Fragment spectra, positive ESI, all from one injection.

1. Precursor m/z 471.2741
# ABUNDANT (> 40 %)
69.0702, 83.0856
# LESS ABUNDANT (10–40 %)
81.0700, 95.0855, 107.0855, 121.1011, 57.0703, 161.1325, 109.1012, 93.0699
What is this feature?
Best ion formula, uncertain: C28H39O6+. Eluted at 251 s.

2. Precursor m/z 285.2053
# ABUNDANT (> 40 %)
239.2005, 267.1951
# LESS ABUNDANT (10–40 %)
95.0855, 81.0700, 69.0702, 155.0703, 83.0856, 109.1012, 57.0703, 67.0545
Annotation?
Main product ions: 267.1951 C16H27O3+, 239.2005 C15H27O2+, 95.0855 C7H11+. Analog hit: Nephromopsic acid | CCCCCCCCCCCCCC1OC(=O)C(C)C1C(=O)O | [M+H]+ | delta -42.0470 | -C3H6. So [M+H]+ of C16H28O4. Treat the relationship as a lead only. Eluted at 253 s.

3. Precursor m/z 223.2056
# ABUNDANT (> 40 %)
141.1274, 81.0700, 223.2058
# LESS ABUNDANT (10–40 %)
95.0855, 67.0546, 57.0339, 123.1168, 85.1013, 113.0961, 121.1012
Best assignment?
Composition C15H27O+; not identified further. Eluted at 254 s.

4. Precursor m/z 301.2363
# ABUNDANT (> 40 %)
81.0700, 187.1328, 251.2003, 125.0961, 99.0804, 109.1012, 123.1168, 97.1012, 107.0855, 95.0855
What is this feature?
C17H33O4+; most likely C17H32O4 as [M+H]+. No structure assigned. Eluted at 255 s.

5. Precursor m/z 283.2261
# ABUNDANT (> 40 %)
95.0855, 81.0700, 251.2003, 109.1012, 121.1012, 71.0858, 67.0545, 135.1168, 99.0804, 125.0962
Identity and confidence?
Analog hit: FA 18:3;O | [M+H]+ | delta -12.0000 | -C. Formula C17H30O3, [M+H]+. Treat the relationship as a lead only. Eluted at 255 s.

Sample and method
Source given for the study: environmental samples
Instrument: Q Exactive
Preparation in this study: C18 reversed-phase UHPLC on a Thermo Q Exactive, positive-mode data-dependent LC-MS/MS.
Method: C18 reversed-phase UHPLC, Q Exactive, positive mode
Study: EMP 500 Metabolomics
